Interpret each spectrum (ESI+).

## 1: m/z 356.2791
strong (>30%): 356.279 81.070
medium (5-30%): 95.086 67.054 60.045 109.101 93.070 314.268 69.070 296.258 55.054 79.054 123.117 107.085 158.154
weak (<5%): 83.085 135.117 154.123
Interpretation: Ion formula C20H38NO4+; adduct and structure open. (p = 1.00). Observed at 384 s.
Peak assignments: 356.279 C20H38NO4+ precursor; 314.268 C18H36NO3+; 296.258 C18H34NO2+; 158.154 C9H20NO+; 154.123 C9H16NO+; 135.117 C10H15+; 123.117 C9H15+; 109.101 C8H13+; 107.085 C8H11+; 95.086 C7H11+; 93.070 C7H9+; 83.085 C6H11+; 81.070 C6H9+; 79.054 C6H7+; 69.070 C5H9+; 67.054 C5H7+; 60.045 C2H6NO+; 55.054 C4H7+

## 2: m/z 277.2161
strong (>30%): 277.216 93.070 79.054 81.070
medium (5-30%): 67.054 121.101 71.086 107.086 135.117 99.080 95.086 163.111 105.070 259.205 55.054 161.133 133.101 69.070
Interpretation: Ion formula C18H29O2+; adduct and structure open. (p = 1.00). Observed at 384 s.
Peak assignments: 277.216 C18H29O2+ precursor; 259.205 C18H27O+; 163.111 C11H15O+; 161.133 C12H17+; 135.117 C10H15+; 133.101 C10H13+; 121.101 C9H13+; 107.086 C8H11+; 105.070 C8H9+; 99.080 C6H11O+; 95.086 C7H11+; 93.070 C7H9+; 81.070 C6H9+; 79.054 C6H7+; 71.086 C5H11+; 69.070 C5H9+; 67.054 C5H7+; 55.054 C4H7+

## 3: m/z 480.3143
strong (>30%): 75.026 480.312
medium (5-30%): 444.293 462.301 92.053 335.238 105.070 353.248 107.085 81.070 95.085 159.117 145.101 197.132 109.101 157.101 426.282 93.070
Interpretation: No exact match. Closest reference: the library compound, CSCCNC1CCC2(C)C(C1)CC(O)C1C2CC(O)C2(C)C(C(C)CCC(=O)O)CCC12 ([M+H]+ 482.3299), shifted by -2.0157 (-H2). Likely C27H45NO4S, observed as [M+H]+. Likely change: two fewer hydrogens (one more ring or double bond). The formula is firmer than the structure. Observed at 385 s.
Peak assignments: 480.312 C27H46NO4S+ precursor; 444.293 C27H42NO2S+; 353.248 C24H33O2+; 335.238 C24H31O+; 197.132 C15H17+; 159.117 C12H15+; 157.101 C12H13+; 145.101 C11H13+; 109.101 C8H13+; 107.085 C8H11+; 105.070 C8H9+; 95.085 C7H11+; 93.070 C7H9+; 92.053 C3H10NS+; 81.070 C6H9+; 75.026 C3H7S+

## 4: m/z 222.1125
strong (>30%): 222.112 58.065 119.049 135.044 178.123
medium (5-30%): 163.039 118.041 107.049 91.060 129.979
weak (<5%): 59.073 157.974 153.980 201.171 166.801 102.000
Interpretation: Ion formula C12H16NO3+; adduct and structure open. (p = 1.00). Observed at 385 s.
Peak assignments: 222.112 C12H16NO3+ precursor; 178.123 C11H16NO+; 163.039 C9H7O3+; 135.044 C8H7O2+; 119.049 C8H7O+; 118.041 C8H6O+•; 107.049 C7H7O+; 58.065 C3H8N+

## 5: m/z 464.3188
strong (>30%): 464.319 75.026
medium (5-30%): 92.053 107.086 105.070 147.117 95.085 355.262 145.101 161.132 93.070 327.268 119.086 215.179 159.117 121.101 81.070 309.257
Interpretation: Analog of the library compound (CSCCNC1CCC2(C)C(C1)CC(O)C1C2CC(O)C2(C)C(C(C)CCC(=O)O)CCC12); mass difference -18.0106, -H2O. Ion formula C27H46NO3S+. Reads as water lost: an anhydro form, or an in-source dehydration ion of the same compound. Treat the relationship as a lead only. Observed at 385 s.
Peak assignments: 464.319 C27H46NO3S+ precursor; 355.262 C24H35O2+; 161.132 C12H17+; 159.117 C12H15+; 147.117 C11H15+; 145.101 C11H13+; 121.101 C9H13+; 119.086 C9H11+; 107.086 C8H11+; 105.070 C8H9+; 95.085 C7H11+; 93.070 C7H9+; 92.053 C3H10NS+; 81.070 C6H9+; 75.026 C3H7S+

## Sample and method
Sample origin: Mus musculus
Instrument: Q Exactive
Study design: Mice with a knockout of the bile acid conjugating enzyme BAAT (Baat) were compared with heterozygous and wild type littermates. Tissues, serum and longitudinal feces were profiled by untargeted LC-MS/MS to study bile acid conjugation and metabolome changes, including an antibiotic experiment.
Genotype: Baat knockout
Material: feces
Extract: 70% methanol
Project: BAAT knockout mouse metabolome
Accession: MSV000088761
